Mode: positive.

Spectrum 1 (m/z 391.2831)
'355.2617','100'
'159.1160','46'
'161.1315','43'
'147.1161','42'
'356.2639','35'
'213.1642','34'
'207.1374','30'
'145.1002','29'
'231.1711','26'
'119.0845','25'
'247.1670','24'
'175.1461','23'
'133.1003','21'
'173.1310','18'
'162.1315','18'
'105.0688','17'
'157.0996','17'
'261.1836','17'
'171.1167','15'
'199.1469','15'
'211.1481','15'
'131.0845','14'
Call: Composition C24H39O4+; not identified further. Class: Steroids and steroid derivatives. (p = 1.00). Retention 405 s.
Annotated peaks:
- m/z 105.0688 C8H9+
- m/z 119.0845 C9H11+
- m/z 131.0845 C10H11+
- m/z 133.1003 C10H13+
- m/z 145.1002 C11H13+
- m/z 147.1161 C11H15+
- m/z 157.0996 C12H13+
- m/z 159.1160 C12H15+
- m/z 161.1315 C12H17+
- m/z 171.1167 C13H15+
- m/z 173.1310 C13H17+
- m/z 199.1469 C15H19+
- m/z 207.1374 C13H19O2+
- m/z 211.1481 C16H19+
- m/z 213.1642 C16H21+
- m/z 247.1670 C16H23O2+
- m/z 261.1836 C17H25O2+
- m/z 355.2617 C24H35O2+

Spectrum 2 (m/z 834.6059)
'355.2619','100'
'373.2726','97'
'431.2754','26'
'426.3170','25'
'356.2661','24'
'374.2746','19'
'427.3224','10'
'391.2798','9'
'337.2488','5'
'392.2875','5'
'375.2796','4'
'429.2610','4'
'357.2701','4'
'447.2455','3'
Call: Composition C48H84NO10+; not identified further. Class: Steroids and steroid derivatives. (p = 0.97). Retention 413 s.
Annotated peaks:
- m/z 355.2619 C24H35O2+
- m/z 373.2726 C24H37O3+
- m/z 429.2610 C26H37O5+
- m/z 431.2754 C26H39O5+

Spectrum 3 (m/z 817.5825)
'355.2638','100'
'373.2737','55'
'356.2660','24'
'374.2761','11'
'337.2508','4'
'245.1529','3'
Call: Composition C48H81O10+; not identified further. Class: Steroids and steroid derivatives. (p = 1.00). Retention 409 s.
Annotated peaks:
- m/z 337.2508 C24H33O+
- m/z 355.2638 C24H35O2+
- m/z 373.2737 C24H37O3+
Possible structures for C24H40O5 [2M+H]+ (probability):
- cholic acid, CC(CCC(=O)O)C1CCC2C3C(O)CC4CC(O)CCC4(C)C3CC(O)C12C: 0.30
- none of these: 0.70

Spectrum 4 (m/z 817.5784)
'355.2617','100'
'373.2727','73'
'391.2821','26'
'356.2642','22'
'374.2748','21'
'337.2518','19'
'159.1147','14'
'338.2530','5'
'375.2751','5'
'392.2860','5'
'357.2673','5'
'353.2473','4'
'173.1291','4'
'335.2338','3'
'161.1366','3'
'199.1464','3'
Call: Composition C48H81O10+; not identified further. Class: Steroids and steroid derivatives. (p = 1.00). Retention 387 s.
Annotated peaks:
- m/z 337.2518 C24H33O+
- m/z 353.2473 C24H33O2+
- m/z 355.2617 C24H35O2+
- m/z 373.2727 C24H37O3+
- m/z 391.2821 C24H39O4+
Possible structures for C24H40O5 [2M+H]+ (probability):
- cholic acid, CC(CCC(=O)O)C1CCC2C3C(O)CC4CC(O)CCC4(C)C3CC(O)C12C: 0.30
- none of these: 0.70

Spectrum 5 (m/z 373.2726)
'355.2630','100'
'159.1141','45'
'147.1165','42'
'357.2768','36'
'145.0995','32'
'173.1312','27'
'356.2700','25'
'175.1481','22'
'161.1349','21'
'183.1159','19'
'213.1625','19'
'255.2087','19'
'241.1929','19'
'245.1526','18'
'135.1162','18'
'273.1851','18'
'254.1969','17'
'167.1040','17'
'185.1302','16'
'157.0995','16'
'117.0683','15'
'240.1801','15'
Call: [M+H-2H2O]+ of C24H40O5: cholic acid, CC(CCC(=O)O)C1CCC2C3C(O)CC4CC(O)CCC4(C)C3CC(O)C12C, or an isomer much like it. Class: Steroids and steroid derivatives. (p = 0.92). Retention 440 s.
Annotated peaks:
- m/z 117.0683 C9H9+
- m/z 135.1162 C10H15+
- m/z 147.1165 C11H15+
- m/z 157.0995 C12H13+
- m/z 173.1312 C13H17+
- m/z 175.1481 C13H19+
- m/z 183.1159 C14H15+
- m/z 213.1625 C16H21+
- m/z 241.1929 C18H25+
- m/z 245.1526 C16H21O2+
- m/z 255.2087 C19H27+
- m/z 273.1851 C18H25O2+
- m/z 355.2630 C24H35O2+
- m/z 356.2700 C24H36O2+•
Possible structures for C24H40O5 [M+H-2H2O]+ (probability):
- cholic acid, CC(CCC(=O)O)C1CCC2C3C(O)CC4CC(O)CCC4(C)C3CC(O)C12C: 0.20
- CC(CCC(=O)O)C1CCC2C3C(O)CC4CC(O)CCC4(C)C3C(O)CC12C: 0.06
- 1beta,3alpha,7alpha-Trihydroxy-5beta-cholan-24-oic Acid, CC(CCC(=O)O)C1CCC2C3C(O)CC4CC(O)CC(O)C4(C)C3CCC12C: 0.05
- Cygnocholic acid, CC(CCC(=O)O)C1CC(O)C2C3C(O)CC4CC(O)CCC4(C)C3CCC12C: 0.05
- 6a,12a-Dihydroxylithocholic acid, CC(CCC(=O)O)C1CCC2C3CC(O)C4CC(O)CCC4(C)C3CC(O)C12C: 0.05
- none of these: 0.59

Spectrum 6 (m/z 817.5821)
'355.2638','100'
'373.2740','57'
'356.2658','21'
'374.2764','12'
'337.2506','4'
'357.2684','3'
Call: Composition C48H81O10+; not identified further. Class: Steroids and steroid derivatives. (p = 1.00). Retention 408 s.
Annotated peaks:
- m/z 355.2638 C24H35O2+
- m/z 373.2740 C24H37O3+
Possible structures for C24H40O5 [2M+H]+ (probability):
- cholic acid, CC(CCC(=O)O)C1CCC2C3C(O)CC4CC(O)CCC4(C)C3CC(O)C12C: 0.30
- none of these: 0.70

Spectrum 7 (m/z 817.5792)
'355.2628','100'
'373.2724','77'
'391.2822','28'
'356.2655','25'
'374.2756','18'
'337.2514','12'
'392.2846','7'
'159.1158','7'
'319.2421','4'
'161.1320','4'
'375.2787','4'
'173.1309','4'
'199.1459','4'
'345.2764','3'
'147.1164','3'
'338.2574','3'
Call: Composition C48H81O10+; not identified further. Class: Steroids and steroid derivatives. (p = 1.00). Retention 386 s.
Annotated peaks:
- m/z 159.1158 C12H15+
- m/z 337.2514 C24H33O+
- m/z 355.2628 C24H35O2+
- m/z 373.2724 C24H37O3+
- m/z 391.2822 C24H39O4+
Possible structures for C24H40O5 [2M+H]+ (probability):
- cholic acid, CC(CCC(=O)O)C1CCC2C3C(O)CC4CC(O)CCC4(C)C3CC(O)C12C: 0.30
- none of these: 0.70

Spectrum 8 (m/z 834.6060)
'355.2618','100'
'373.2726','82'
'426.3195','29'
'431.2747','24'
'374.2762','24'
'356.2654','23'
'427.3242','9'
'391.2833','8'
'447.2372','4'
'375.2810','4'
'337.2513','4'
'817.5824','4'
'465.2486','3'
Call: Composition C48H84NO10+; not identified further. Class: Steroids and steroid derivatives. (p = 0.97). Retention 411 s.
Annotated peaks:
- m/z 355.2618 C24H35O2+
- m/z 373.2726 C24H37O3+
- m/z 391.2833 C24H39O4+
- m/z 426.3195 C24H44NO5+
- m/z 447.2372 C25H35O7+

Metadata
Organism or sample type: Mus musculus
Acquired on: maXis
Preparation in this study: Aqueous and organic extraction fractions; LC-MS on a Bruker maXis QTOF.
Extract: aqueous
Study: Mouse dataset
Accession: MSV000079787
